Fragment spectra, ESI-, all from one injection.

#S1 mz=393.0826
strong (>30%): 111.0452 [C6H7O2-] 127.0401 [C6H7O3-] 155.0351 [C7H7O4-] 199.0248 [C8H7O6-]
medium (5-30%): 81.0345 [C5H5O-] 83.0502 [C5H7O-] 134.0372 137.0246 [C7H5O3-] 193.0504 [C10H9O4-]
weak (<5%): 59.0138 93.0346 [C6H5O-] 109.0294 [C6H5O2-] 112.0485 128.0438 156.0382
-> Ion C18H17O10-, likely [M-H]- of C18H18O10; structure open. (p = 0.99). CE 27.5.

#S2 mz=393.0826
strong (>30%): 111.0453 [C6H7O2-] 127.0402 [C6H7O3-] 134.0375 [C8H6O2-•] 155.0350 [C7H7O4-] 199.0248 [C8H7O6-]
medium (5-30%): 81.0346 [C5H5O-] 83.0502 [C5H7O-] 93.0343 [C6H5O-] 109.0291 [C6H5O2-] 137.0242 [C7H5O3-] 193.0508 [C10H9O4-] 217.0351 [C8H9O7-]
weak (<5%): 59.0136 72.9930 112.0481 128.0432 156.0385
-> Ion C18H17O10-, likely [M-H]- of C18H18O10; structure open. (p = 0.98). CE 27.5.

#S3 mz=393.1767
strong (>30%): 59.0138 [C2H3O2-] 71.0138 [C3H3O2-] 101.0245 [C4H5O3-] 261.1342 [C12H21O6-] 393.1763 [C17H29O10- precursor]
medium (5-30%): 73.0295 [C3H5O2-] 83.0139 [C4H3O2-] 85.0295 [C4H5O2-] 89.0246 [C3H5O3-] 99.0088 [C4H3O3-] 111.0452 [C6H7O2-] 113.0246 [C5H5O3-] 127.0401 [C6H7O3-] 134.0373 155.0350 [C7H7O4-] 161.0456 [C6H9O5-] 199.0252 [C8H7O6-]
weak (<5%): 55.0187 [C3H3O-] 83.0503 [C5H7O-] 95.0139 [C5H3O2-] 159.0296 [C6H7O5-] 262.1362
-> Composition C17H29O10-; not identified further. (p = 1.00). CE 27.5.

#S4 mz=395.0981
strong (>30%): 113.0609 [C6H9O2-] 201.0404 [C8H9O6-]
medium (5-30%): 59.0138 [C2H3O2-] 71.0138 [C3H3O2-] 85.0296 [C4H5O2-] 134.0371 173.0455 [C7H9O5-] 193.0510 [C10H9O4-] 219.0510 [C8H11O7-]
weak (<5%): 83.0502 95.0503 [C6H7O-] 111.0449 129.0554 [C6H9O3-] 157.0504 [C7H9O4-] 178.0267 202.0443
-> Ion C18H19O10-, likely [M-H]- of C18H20O10; structure open. Class: Carboxylic acids and derivatives. (p = 0.99). CE 27.5.

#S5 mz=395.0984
strong (>30%): 109.0295 [C6H5O2-] 185.0454 [C8H9O5-] 231.0509 [C9H11O7-]
medium (5-30%): 72.9930 [C2HO3-] 73.0294 [C3H5O2-] 81.0345 [C5H5O-] 83.0138 [C4H3O2-] 83.0503 [C5H7O-] 93.0347 [C6H5O-] 97.0296 [C5H5O2-] 111.0451 [C6H7O2-] 119.0502 [C8H7O-] 127.0402 [C6H7O3-] 141.0557 [C7H9O3-] 155.0349 [C7H7O4-] 163.0401 [C9H7O3-] 187.0608 [C8H11O5-] 199.0248 [C8H7O6-] 201.0405 [C8H9O6-] 203.0558 [C8H11O6-] 232.0540 249.0609
-> Composition C18H19O10-; not identified further. Class: Carboxylic acids and derivatives. (p = 1.00). CE 27.5.

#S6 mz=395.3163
strong (>30%): 333.3162 [C23H41O- (CH2O3 lost)] 395.3163 [C24H43O4- precursor]
medium (5-30%): 334.3196 377.3058 [C24H41O3- (H2O lost)]
weak (<5%): 59.0138 351.3265 [C23H43O2- (CO2 lost)] 378.3086
-> [M-H]- of FA 24:2;O2, C24H44O4. (p = 0.92). CE 27.5.

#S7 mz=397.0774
strong (>30%): 72.9931 [C2HO3-] 83.0503 [C5H7O-] 111.0452 [C6H7O2-] 127.0401 [C6H7O3-] 155.0350 [C7H7O4-] 199.0248 [C8H7O6-] 217.0352 [C8H9O7-] 235.0455 [C8H11O8-]
medium (5-30%): 81.0345 [C5H5O-] 93.0345 [C6H5O-] 115.0400 [C5H7O3-] 129.0557 [C6H9O3-] 135.0451 [C8H7O2-] 137.0243 [C7H5O3-] 141.0191 [C6H5O4-] 171.0297 [C7H7O5-] 179.0350 [C9H7O4-] 200.0280 218.0391 236.0488
weak (<5%): 59.0138 [C2H3O2-] 101.0244 [C4H5O3-]
-> Ion C17H17O11-, likely [M-H]- of C17H18O11; structure open. (p = 0.99). CE 27.5.

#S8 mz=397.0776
strong (>30%): 111.0088 [C5H3O3-]
medium (5-30%): 85.0295 [C4H5O2-] 154.9988 173.0092 [C6H5O6-]
weak (<5%): 67.0189 72.9930 83.0139 112.0125 129.0197 [C5H5O4-] 134.0376 193.0506 [C10H9O4-]
-> Ion C17H17O11-, likely [M-H]- of C17H18O11; structure open. (p = 0.99). CE 27.5.

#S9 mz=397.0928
strong (>30%): 125.0245 [C6H5O3-] 241.0505 [C14H9O4-] 256.0375 [C14H8O5-•] 271.0610 [C15H11O5-]
medium (5-30%): 57.0344 [C3H5O-] 59.0137 [C2H3O2-] 61.9883 137.0241 [C7H5O3-] 165.0183 213.0552 [C13H9O3-] 216.0429 [C12H8O4-•] 223.0397 229.0503 [C13H9O4-] 231.0664 [C13H11O4-] 242.0219 242.0543 243.0293 [C13H7O5-] 255.0296 257.0444 272.0655 379.0819 [C21H15O7- (H2O lost)] 397.0934 [C21H17O8- precursor]
-> Composition C21H17O8-; not identified further. (p = 0.99). CE 27.5.

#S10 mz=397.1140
strong (>30%): 111.0088 [C5H3O3-] 134.0374 [C8H6O2-•] 178.0271 [C9H6O4-•] 193.0504 [C10H9O4-]
medium (5-30%): 137.0243 [C7H5O3-] 149.0608 [C9H9O2-] 173.0088 [C6H5O6-] 194.0537
weak (<5%): 59.0137 85.0295 [C4H5O2-] 121.0296 133.0297 135.0405 139.0400 149.0246 154.9983 173.0454 179.0302 397.1143 [C18H21O10- precursor]
-> Ion C18H21O10-, likely [M-H]- of C18H22O10; structure open. (p = 0.96). CE 27.5.

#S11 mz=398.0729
strong (>30%): 61.9883
medium (5-30%): 59.0138 [C2H3O2-] 335.0774
weak (<5%): 71.0139 85.0295 [C4H5O2-] 109.0294 153.0198 193.0867 243.0303 251.1133
-> Formula only (level 4): ion C16H16NO11-; adduct uncertain. CE 27.5.

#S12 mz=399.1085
strong (>30%): 399.1081 [C21H19O8- precursor]
medium (5-30%): 57.0345 [C3H5O-] 97.0295 [C5H5O2-] 125.0244 [C6H5O3-] 137.0244 [C7H5O3-] 162.0327 [C9H6O3-•] 165.0194 [C8H5O4-] 175.0764 [C11H11O2-] 179.0349 [C9H7O4-] 189.0921 [C12H13O2-] 217.0869 [C13H13O3-] 219.0664 [C12H11O4-] 233.0818 [C13H13O4-] 241.0502 [C14H9O4-] 261.0764 [C14H13O5-] 285.1131 [C17H17O4-] 313.1079 [C18H17O5- (C3H2O3 lost)] 315.0867 327.1236 [C19H19O5- (C2O3 lost)] 355.1184 [C20H19O6- (CO2 lost)]
weak (<5%): 205.0871 [C12H13O3-] 213.0556 [C13H9O3-]
-> Ion C21H19O8-, likely [M-H]- of C21H20O8; structure open. (p = 0.99). CE 27.5.

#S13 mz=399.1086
strong (>30%): 108.0217 [C6H4O2-•] 125.0244 [C6H5O3-] 152.0115 [C7H4O4-•]
medium (5-30%): 57.0345 [C3H5O-] 109.0301 [C6H5O2-] 137.0244 [C7H5O3-] 153.0195 [C7H5O4-] 165.0193 [C8H5O4-] 179.0349 [C9H7O4-] 187.0766 [C12H11O2-] 191.0715 [C11H11O3-] 219.0662 [C12H11O4-] 233.0820 [C13H13O4-] 261.0768 [C14H13O5-] 273.0778 [C15H13O5-]
weak (<5%): 59.0138 97.0295 [C5H5O2-] 151.0398 161.0245 [C9H5O3-] 215.0704 243.0673 355.1198 [C20H19O6- (CO2 lost)]
-> Ion C21H19O8-, likely [M-H]- of C21H20O8; structure open. (p = 0.92). CE 27.5.
Ranked candidates for C21H20O8 [M-H]-: 16% COc1c(C2(O)COc3cc(O)cc(O)c3C2=O)ccc2c1C=CC(C)(CO)O2 | 5% CC(=O)Oc1ccc(C2Oc3cc(OC(C)=O)cc(O)c3CC2OC(C)=O)cc1 | 79% none of these

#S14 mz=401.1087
strong (>30%): 87.0088 [C3H3O3-] 179.0715 [C10H11O3-] 265.0716 [C13H13O6-] 277.0715 [C14H13O6-] 295.0820 [C14H15O7-] 401.1086 [C17H21O11- precursor]
medium (5-30%): 85.0296 [C4H5O2-] 161.0248 [C9H5O3-] 163.0399 [C9H7O3-] 164.0480 [C9H8O3-•] 166.0270 176.0480 [C10H8O3-•] 178.0632 [C10H10O3-•] 179.0356 [C9H7O4-] 191.0352 [C10H7O4-] 191.0723 [C11H11O3-] 193.0510 [C10H9O4-] 194.0589 [C10H10O4-•] 205.0505 [C11H9O4-] 209.0809 262.0483 [C13H10O6-•] 355.1036 [C16H19O9- (CH2O2 lost)]
-> Composition C17H21O11-; not identified further. (p = 0.98). CE 27.5.

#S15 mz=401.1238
strong (>30%): 137.0244 [C7H5O3-] 165.0193 [C8H5O4-]
medium (5-30%): 109.0296 [C6H5O2-] 121.0296 [C7H5O2-] 125.0244 [C6H5O3-] 146.0372 [C9H6O2-•] 159.0449 [C10H7O2-] 161.0245 [C9H5O3-] 162.0322 [C9H6O3-•] 163.0038 164.0114 167.0350 [C8H7O4-] 175.0399 [C10H7O3-] 176.0482 177.0556 [C10H9O3-] 187.0396 [C11H7O3-] 217.0866 [C13H13O3-] 235.0973 [C13H15O4-] 245.0808 325.0716 [C18H13O6- (C3H8O2 lost)] 383.1128 401.1244 [C21H21O8- precursor]
-> Composition C21H21O8-; not identified further. (p = 1.00). CE 27.5.

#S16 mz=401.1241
strong (>30%): 137.0244 [C7H5O3-] 165.0193 [C8H5O4-]
medium (5-30%): 59.0138 [C2H3O2-] 71.0138 [C3H3O2-] 73.0296 [C3H5O2-] 85.0295 [C4H5O2-] 101.0246 [C4H5O3-] 125.0245 [C6H5O3-] 146.0372 [C9H6O2-•] 159.0452 [C10H7O2-] 161.0250 [C9H5O3-] 161.0455 [C6H9O5-] 162.0323 [C9H6O3-•] 164.0114 176.0483 177.0557 [C10H9O3-] 187.0402 [C11H7O3-] 217.0866 [C13H13O3-] 235.0971 [C13H15O4-] 269.1028 [C13H17O6-] 383.1126 401.1294 [C21H21O8- precursor]
-> Composition C21H21O8-; not identified further. (p = 1.00). CE 27.5.

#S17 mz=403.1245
strong (>30%): 71.0138 [C3H3O2-] 85.0295 [C4H5O2-] 101.0244 [C4H5O3-] 108.0217 109.0296 [C6H5O2-] 161.0455 [C6H9O5-] 271.0822 [C12H15O7-] 403.1245 [C17H23O11- precursor]
medium (5-30%): 59.0138 [C2H3O2-] 61.9883 73.0294 [C3H5O2-] 83.0138 [C4H3O2-] 89.0244 [C3H5O3-] 95.0141 [C5H3O2-] 99.0089 [C4H3O3-] 113.0245 [C5H5O3-] 151.0404 [C8H7O3-] 159.0302 [C6H7O5-]
weak (<5%): 123.0089 143.0350 [C6H7O4-] 163.0398 191.0562
-> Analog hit: a known compound | CC(CCc1ccc(O)cc1)OC1OC(COC2OCC(O)(CO)C2O)C(O)C(O)C1O | [M-H]- | delta -56.0626 | -C4H8. That gives C17H24O11 ([M-H]-). The link is tentative. CE 27.5.

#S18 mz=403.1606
strong (>30%): 59.0138 [C2H3O2-] 71.0138 [C3H3O2-] 89.0244 [C3H5O3-] 125.0245 [C6H5O3-] 137.0246 [C7H5O3-] 179.1077 [C11H15O2-] 223.0976 [C12H15O4-] 241.0506 289.0722 [C15H13O6-]
medium (5-30%): 83.0139 [C4H3O2-] 101.0245 [C4H5O3-] 109.0294 [C6H5O2-] 113.0244 [C5H5O3-] 119.0349 [C4H7O4-] 123.0452 [C7H7O2-] 165.0193 [C8H5O4-] 175.0761 [C11H11O2-] 203.0713 [C12H11O3-] 213.0556 [C13H9O3-] 245.0815 367.1185 385.1308
-> Best ion formula, uncertain: C18H27O10-. (p = 0.84). CE 27.5.

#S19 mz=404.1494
strong (>30%): 128.0354 [C5H6NO3-] 143.0462 [C5H7N2O3-] 272.0888 [C10H14N3O6-] 306.0765 [C10H16N3O6S- (C6H10O lost)]
medium (5-30%): 58.0297 [C2H4NO-] 59.0138 [C2H3O2-] 74.0247 [C2H4NO2-] 86.0248 [C3H4NO2-] 87.0565 [C3H7N2O-] 99.0564 [C4H7N2O-] 135.0565 [C7H7N2O-] 146.0458 [C5H8NO4-] 153.0669 [C7H9N2O2-] 160.0074 [C5H6NO3S-] 167.0457 [C7H7N2O3-] 177.0333 179.0460 [C8H7N2O3-] 210.0889 [C9H12N3O3-] 254.0782 [C10H12N3O5-] 288.0663 [C10H14N3O5S-] 307.0776
weak (<5%): 141.0666 [C6H9N2O2-]
-> Ion C16H26N3O7S-, likely [M-H]- of C16H27N3O7S; structure open. (p = 0.98). CE 27.5.
Ranked candidates for C16H27N3O7S [M-H]-: 20% CCCC(CC=O)SCC(NC(=O)CCC(N)C(=O)O)C(=O)NCC(=O)O | 80% none of these

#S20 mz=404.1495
strong (>30%): 128.0354 [C5H6NO3-] 143.0462 [C5H7N2O3-] 272.0887 [C10H14N3O6-] 306.0764 [C10H16N3O6S- (C6H10O lost)]
medium (5-30%): 58.0298 [C2H4NO-] 74.0247 [C2H4NO2-] 86.0248 [C3H4NO2-] 87.0563 [C3H7N2O-] 99.0564 [C4H7N2O-] 146.0457 [C5H8NO4-] 153.0672 [C7H9N2O2-] 160.0075 [C5H6NO3S-] 167.0456 [C7H7N2O3-] 177.0341 179.0460 [C8H7N2O3-] 210.0885 [C9H12N3O3-] 254.0781 [C10H12N3O5-] 288.0660 [C10H14N3O5S-] 307.0788
weak (<5%): 101.0719 135.0562 [C7H7N2O-] 141.0668 [C6H9N2O2-]
-> Ion C16H26N3O7S-, likely [M-H]- of C16H27N3O7S; structure open. Class: Carboxylic acids and derivatives. (p = 0.98). CE 27.5.
Ranked candidates for C16H27N3O7S [M-H]-: 20% CCCC(CC=O)SCC(NC(=O)CCC(N)C(=O)O)C(=O)NCC(=O)O | 80% none of these

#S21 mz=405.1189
strong (>30%): 69.0345 79.0188 [C5H3O-] 107.0138 125.0245 151.0036 242.0583 [C14H10O4-•] 243.0655
medium (5-30%): 59.0138 95.0139 97.0294 108.0221 [C6H4O2-•] 109.0298 121.0295 123.0086 136.0167 137.0242 153.0191 [C7H5O4-] 163.0399 [C9H7O3-] 177.0192 [C9H5O4-] 297.0604 405.1189 [C20H21O9- precursor]
weak (<5%): 197.0606
-> [M-H]- of C20H22O9. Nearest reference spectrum trichocarpin, O=C(OCc1ccccc1)c1cc(O)ccc1OC1OC(CO)C(O)C(O)C1O; the fit is partial, so an isomer is as likely. CE 27.5.

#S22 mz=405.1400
strong (>30%): 61.9883 165.0193 [C8H5O4-] 179.0349 [C9H7O4-] 195.0661 [C10H11O4-]
medium (5-30%): 59.0138 [C2H3O2-] 71.0138 [C3H3O2-] 87.0085 [C3H3O3-] 89.0244 [C3H5O3-] 101.0244 [C4H5O3-] 113.0246 [C5H5O3-] 119.0347 [C4H7O4-] 137.0239 [C7H5O3-] 139.9937 151.0400 [C8H7O3-] 155.0172 177.0191 [C9H5O4-] 180.0427 [C9H8O4-•] 192.0426 194.0583 [C10H10O4-•] 225.0768 [C11H13O5-] 345.0613 357.1191 [C16H21O9- (CH4O2 lost)]
-> Composition C17H25O11-; not identified further. (p = 1.00). CE 27.5.

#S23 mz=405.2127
strong (>30%): 59.0138 [C2H3O2-] 405.2125 [C19H33O9- precursor]
medium (5-30%): 71.0138 [C3H3O2-] 85.0296 [C4H5O2-] 89.0244 [C3H5O3-] 101.0244 [C4H5O3-] 113.0245 [C5H5O3-] 119.0349 [C4H7O4-] 155.1443 199.1339 225.1496 [C13H21O3-] 243.0659
weak (<5%): 55.0187 [C3H3O-] 61.9883 73.0296 [C3H5O2-] 83.0139 [C4H3O2-] 85.0659 99.0088 [C4H3O3-] 125.0244 147.0296 181.1596 [C12H21O-] 345.1926
-> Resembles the [M-H]- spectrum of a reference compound (CC(CCC1C(C(=O)O)=CC(=O)CC1(C)C)OC1OC(CO)C(O)C(O)C1O, m/z 401.1817); the precursor differs by +H4. That gives C19H34O9 ([M-H]-). The formula is firmer than the structure. CE 27.5.

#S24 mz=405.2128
strong (>30%): 59.0138 [C2H3O2-] 405.2128 [C19H33O9- precursor]
medium (5-30%): 71.0138 [C3H3O2-] 85.0295 [C4H5O2-] 89.0245 [C3H5O3-] 101.0244 [C4H5O3-] 113.0245 [C5H5O3-] 119.0350 [C4H7O4-] 155.1442 199.1340
weak (<5%): 55.0187 [C3H3O-] 57.0344 [C3H5O-] 61.9882 73.0294 [C3H5O2-] 83.0138 [C4H3O2-] 85.0658 95.0138 [C5H3O2-] 99.0089 [C4H3O3-] 181.1601 [C12H21O-] 225.1498 [C13H21O3-] 275.0926 387.2031
-> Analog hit: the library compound | CC(CCC1C(C(=O)O)=CC(=O)CC1(C)C)OC1OC(CO)C(O)C(O)C1O | [M-H]- | delta +4.0313 | +H4. That gives C19H34O9 ([M-H]-). Suggests four more hydrogens. The formula is firmer than the structure. CE 27.5.

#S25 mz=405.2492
strong (>30%): 231.1236 [C11H19O5-] 405.2496 [C20H37O8- precursor]
medium (5-30%): 57.0345 [C3H5O-] 59.0138 [C2H3O2-] 71.0138 [C3H3O2-] 87.0453 [C4H7O2-] 89.0245 [C3H5O3-] 97.0660 [C6H9O-] 123.0816 [C8H11O-] 153.0921 [C9H13O2-] 167.1076 [C10H15O2-] 187.0974 [C9H15O4-] 217.1079 [C10H17O5-] 387.2384 [C20H35O7- (H2O lost)]
weak (<5%): 101.0243 [C4H5O3-] 109.0658 [C7H9O-] 111.0816 [C7H11O-] 141.0919 [C8H13O2-] 149.0972 [C10H13O-] 152.0844 232.1273 388.2432
-> Ion C20H37O8-, likely [M-H]- of C20H38O8; structure open. (p = 0.97). CE 27.5.

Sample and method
Organism listed for the study: Saraca dives
Acquired on: Q Exactive
Title: Reference metabolome of Saraca dives, several tissues, redundant spectra removed
